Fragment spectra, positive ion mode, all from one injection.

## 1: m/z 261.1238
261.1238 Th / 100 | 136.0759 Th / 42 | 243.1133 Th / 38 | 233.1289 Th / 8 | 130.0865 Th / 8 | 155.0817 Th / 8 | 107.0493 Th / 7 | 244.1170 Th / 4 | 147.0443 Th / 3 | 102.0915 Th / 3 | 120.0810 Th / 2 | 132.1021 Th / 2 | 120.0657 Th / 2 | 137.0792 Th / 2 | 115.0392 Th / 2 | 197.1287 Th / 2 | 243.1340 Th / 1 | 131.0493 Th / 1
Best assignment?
Ion formula C14H17N2O3+; adduct and structure open. Confidence 0.96. RT 100 s.
Assigned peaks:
102.0915 = C5H12NO+
107.0493 = C7H7O+
115.0392 = C5H7O3+
130.0865 = C6H12NO2+
136.0759 = C8H10NO+
147.0443 = C9H7O2+
155.0817 = C7H11N2O2+
233.1289 = C13H17N2O2+ loss of CO
243.1133 = C14H15N2O2+ loss of H2O
261.1238 = precursor

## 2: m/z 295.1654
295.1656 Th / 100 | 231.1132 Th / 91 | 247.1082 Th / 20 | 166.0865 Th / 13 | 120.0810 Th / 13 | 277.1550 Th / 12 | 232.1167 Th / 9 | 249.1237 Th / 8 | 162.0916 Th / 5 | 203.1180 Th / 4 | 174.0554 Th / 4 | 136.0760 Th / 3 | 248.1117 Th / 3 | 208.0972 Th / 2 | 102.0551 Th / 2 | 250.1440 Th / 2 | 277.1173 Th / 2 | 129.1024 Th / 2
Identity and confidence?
Best ion formula, uncertain: C15H23N2O4+. Confidence 0.67. RT 101 s.
Assigned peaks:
162.0916 = C10H12NO+
166.0865 = C9H12NO2+
203.1180 = C12H15N2O+ loss of C3H8O3
231.1132 = C13H15N2O2+ loss of C2H8O2
247.1082 = C13H15N2O3+ loss of C2H8O
249.1237 = C13H17N2O3+ loss of C2H6O
277.1550 = C15H21N2O3+ loss of H2O
295.1656 = precursor

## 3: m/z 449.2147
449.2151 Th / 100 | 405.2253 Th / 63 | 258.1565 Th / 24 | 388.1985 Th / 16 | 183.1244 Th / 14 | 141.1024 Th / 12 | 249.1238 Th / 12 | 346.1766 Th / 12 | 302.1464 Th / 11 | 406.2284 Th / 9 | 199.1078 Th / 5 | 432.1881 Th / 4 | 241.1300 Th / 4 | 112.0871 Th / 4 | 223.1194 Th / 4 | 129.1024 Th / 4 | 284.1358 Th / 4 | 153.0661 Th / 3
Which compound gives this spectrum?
C20H29N6O6+; most likely C20H28N6O6 as [M+H]+. No structure assigned. Confidence 0.97. RT 102 s.
Assigned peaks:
112.0871 = C5H10N3+
129.1024 = C6H13N2O+
141.1024 = C7H13N2O+
153.0661 = C7H9N2O2+
183.1244 = C8H15N4O+
199.1078 = C9H15N2O3+
223.1194 = C10H15N4O2+
241.1300 = C10H17N4O3+
249.1238 = C13H17N2O3+
258.1565 = C10H20N5O3+
284.1358 = C11H18N5O4+
302.1464 = C11H20N5O5+
346.1766 = C18H24N3O4+
388.1985 = C19H26N5O4+ loss of CH3NO2
405.2253 = C19H29N6O4+ loss of CO2
432.1881 = C20H26N5O6+ loss of NH3
449.2151 = precursor

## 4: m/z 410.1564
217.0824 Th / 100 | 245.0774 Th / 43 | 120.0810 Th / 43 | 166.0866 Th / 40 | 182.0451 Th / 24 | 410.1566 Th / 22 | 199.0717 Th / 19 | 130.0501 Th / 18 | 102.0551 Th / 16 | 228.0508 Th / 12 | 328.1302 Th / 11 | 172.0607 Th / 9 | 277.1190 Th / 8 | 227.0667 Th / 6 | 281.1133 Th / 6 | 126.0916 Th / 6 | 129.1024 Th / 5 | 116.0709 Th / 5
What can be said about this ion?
C18H24N3O8+; most likely C18H23N3O8 as [M+H]+. No structure assigned. Confidence 1.00. RT 103 s.
Possible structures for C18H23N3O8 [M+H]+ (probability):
Asp-Glu-Phe, NC(CC(=O)O)C(=O)NC(CCC(=O)O)C(=O)NC(Cc1ccccc1)C(=O)O 46%
other 54%
Assigned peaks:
102.0551 = C4H8NO2+
116.0709 = C5H10NO2+
126.0916 = C7H12NO+
129.1024 = C6H13N2O+
130.0501 = C5H8NO3+
166.0866 = C9H12NO2+
172.0607 = C7H10NO4+
182.0451 = C8H8NO4+
199.0717 = C8H11N2O4+
217.0824 = C8H13N2O5+
227.0667 = C9H11N2O5+
228.0508 = C9H10NO6+
245.0774 = C9H13N2O6+
277.1190 = C14H17N2O4+
281.1133 = C13H17N2O5+
328.1302 = C17H18N3O4+ loss of CH6O4
410.1566 = precursor

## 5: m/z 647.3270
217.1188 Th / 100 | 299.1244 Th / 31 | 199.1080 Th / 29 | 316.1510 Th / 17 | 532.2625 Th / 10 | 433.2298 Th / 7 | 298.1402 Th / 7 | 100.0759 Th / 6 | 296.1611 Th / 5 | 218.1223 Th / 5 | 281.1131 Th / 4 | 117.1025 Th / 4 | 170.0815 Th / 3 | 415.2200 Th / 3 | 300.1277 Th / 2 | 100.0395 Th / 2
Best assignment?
No annotation. RT 103 s.

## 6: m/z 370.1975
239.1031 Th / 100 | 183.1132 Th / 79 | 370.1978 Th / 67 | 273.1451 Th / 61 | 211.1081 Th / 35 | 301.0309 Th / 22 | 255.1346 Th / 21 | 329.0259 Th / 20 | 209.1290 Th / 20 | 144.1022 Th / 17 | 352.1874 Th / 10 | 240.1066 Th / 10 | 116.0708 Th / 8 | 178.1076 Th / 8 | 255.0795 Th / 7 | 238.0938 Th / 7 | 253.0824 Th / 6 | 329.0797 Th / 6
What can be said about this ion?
C17H28N3O6+; most likely C17H27N3O6 as [M+H]+. No structure assigned. Confidence 0.95. RT 106 s.
Assigned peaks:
116.0708 = C5H10NO2+
144.1022 = C7H14NO2+
178.1076 = C7H16NO4+
183.1132 = C9H15N2O2+
209.1290 = C11H17N2O2+
211.1081 = C10H15N2O3+
239.1031 = C11H15N2O4+
253.0824 = C11H13N2O5+
255.1346 = C12H19N2O4+
273.1451 = C12H21N2O5+ loss of C5H7NO
352.1874 = C17H26N3O5+ loss of H2O
370.1978 = precursor

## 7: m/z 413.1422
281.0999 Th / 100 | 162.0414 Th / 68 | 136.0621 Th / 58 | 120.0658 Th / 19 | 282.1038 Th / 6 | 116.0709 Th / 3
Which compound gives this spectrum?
N6-Threonylcarbamoyladenosine, C15H20N6O8, [M+H]+, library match (level 2). SMILES CC(O)C(NC(=O)Nc1ncnc2c1ncn2C1OC(CO)C(O)C1O)C(=O)O. Belongs to Nucleosides, nucleotides, and analogues / Purine nucleosides. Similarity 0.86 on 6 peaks. RT 106 s.
Assigned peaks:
136.0621 = C5H6N5+ protonated adenine
162.0414 = C6H4N5O+
281.0999 = C10H13N6O4+ from *n1cnc2c(NC(=O)NC(C(=O)O)C(C)O)ncnc21

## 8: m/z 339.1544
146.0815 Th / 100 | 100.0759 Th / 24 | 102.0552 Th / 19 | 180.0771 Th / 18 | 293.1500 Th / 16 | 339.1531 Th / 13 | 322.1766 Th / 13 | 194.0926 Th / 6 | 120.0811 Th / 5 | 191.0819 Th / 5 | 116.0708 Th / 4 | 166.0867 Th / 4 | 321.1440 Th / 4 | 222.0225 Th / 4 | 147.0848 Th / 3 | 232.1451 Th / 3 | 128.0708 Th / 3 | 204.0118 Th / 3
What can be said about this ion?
C16H23N2O6+; most likely C16H22N2O6 as [M+H]+. No structure assigned. Likely class: Carboxylic acids and derivatives. Confidence 0.96. RT 107 s.
Assigned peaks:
100.0759 = C5H10NO+
102.0552 = C4H8NO2+
116.0708 = C5H10NO2+
146.0815 = C6H12NO3+
166.0867 = C9H12NO2+
191.0819 = C10H11N2O2+
293.1500 = C15H21N2O4+ loss of CH2O2
339.1531 = precursor

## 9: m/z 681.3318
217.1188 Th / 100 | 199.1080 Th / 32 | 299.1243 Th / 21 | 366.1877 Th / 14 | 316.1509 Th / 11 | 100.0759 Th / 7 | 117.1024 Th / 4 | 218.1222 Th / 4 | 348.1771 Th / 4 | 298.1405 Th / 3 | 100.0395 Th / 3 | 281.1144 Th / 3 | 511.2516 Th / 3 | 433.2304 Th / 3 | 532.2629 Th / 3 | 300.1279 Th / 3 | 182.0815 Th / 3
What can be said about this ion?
No confident match or formula. RT 108 s.

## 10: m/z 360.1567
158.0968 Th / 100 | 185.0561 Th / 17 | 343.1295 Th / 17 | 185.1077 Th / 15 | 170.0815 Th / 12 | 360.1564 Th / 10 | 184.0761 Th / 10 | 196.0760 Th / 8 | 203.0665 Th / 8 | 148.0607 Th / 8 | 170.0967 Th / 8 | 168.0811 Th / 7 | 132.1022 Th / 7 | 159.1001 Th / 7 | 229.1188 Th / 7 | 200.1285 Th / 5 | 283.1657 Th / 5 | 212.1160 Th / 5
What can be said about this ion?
C18H22N3O5+; most likely C18H21N3O5 as [M+H]+. No structure assigned. Confidence 0.98. RT 109 s.
Possible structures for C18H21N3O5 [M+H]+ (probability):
CC1NC(C(=O)NC(CCC(=O)O)C(=O)O)Cc2c1[nH]c1ccccc21 (in silico) 14%
other 86%
Assigned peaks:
132.1022 = C6H14NO2+
148.0607 = C5H10NO4+
158.0968 = C11H12N+
168.0811 = C12H10N+
170.0815 = C8H12NO3+
170.0967 = C12H12N+
184.0761 = C12H10NO+
185.0561 = C7H9N2O4+
185.1077 = C12H13N2+
196.0760 = C13H10NO+
200.1285 = C10H18NO3+
203.0665 = C7H11N2O5+
229.1188 = C10H17N2O4+
343.1295 = C18H19N2O5+ loss of NH3
360.1564 = precursor

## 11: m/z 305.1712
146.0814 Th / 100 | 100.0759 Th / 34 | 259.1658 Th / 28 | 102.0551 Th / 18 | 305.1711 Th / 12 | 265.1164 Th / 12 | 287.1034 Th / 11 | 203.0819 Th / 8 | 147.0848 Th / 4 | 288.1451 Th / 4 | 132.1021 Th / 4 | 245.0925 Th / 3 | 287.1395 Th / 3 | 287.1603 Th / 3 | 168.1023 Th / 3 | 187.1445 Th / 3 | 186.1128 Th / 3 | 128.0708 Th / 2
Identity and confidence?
C13H25N2O6+; most likely C13H24N2O6 as [M+H]+. No structure assigned. Likely class: Carboxylic acids and derivatives. Confidence 0.98. RT 110 s.
Assigned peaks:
100.0759 = C5H10NO+
102.0551 = C4H8NO2+
146.0814 = C6H12NO3+
203.0819 = C11H11N2O2+
259.1658 = C12H23N2O4+ loss of CH2O2
305.1711 = precursor

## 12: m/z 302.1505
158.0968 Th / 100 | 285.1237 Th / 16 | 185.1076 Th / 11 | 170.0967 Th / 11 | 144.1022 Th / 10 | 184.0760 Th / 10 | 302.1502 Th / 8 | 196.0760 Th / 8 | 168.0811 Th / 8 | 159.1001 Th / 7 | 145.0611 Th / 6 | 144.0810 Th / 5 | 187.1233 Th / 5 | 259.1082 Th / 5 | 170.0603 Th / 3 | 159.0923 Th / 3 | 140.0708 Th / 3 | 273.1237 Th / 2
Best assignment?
C16H20N3O3+; most likely C16H19N3O3 as [M+H]+. No structure assigned. Confidence 0.99. RT 111 s.
Possible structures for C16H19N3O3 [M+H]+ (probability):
CC(NC(=O)C1Cc2c([nH]c3ccccc23)C(C)N1)C(=O)O (in silico) 16%
other 84%
Assigned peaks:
144.0810 = C10H10N+
144.1022 = C7H14NO2+
145.0611 = C5H9N2O3+
158.0968 = C11H12N+
168.0811 = C12H10N+
170.0967 = C12H12N+
184.0760 = C12H10NO+
185.1076 = C12H13N2+
187.1233 = C12H15N2+
196.0760 = C13H10NO+
259.1082 = C14H15N2O3+ loss of C2H5N
285.1237 = C16H17N2O3+ loss of NH3
302.1502 = precursor

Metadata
Sample origin: Chitinophaga sp. YR573
Instrument: Q Exactive
Material: culture supernatant
Medium: R2A
Method: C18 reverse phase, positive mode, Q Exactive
Extract: methanol-water (1:1)
Strain: Chitinophaga sp. YR573
Study: Populus trees 153 microbial isolates
Keywords: Populus tree, Plant-microbiome
Repository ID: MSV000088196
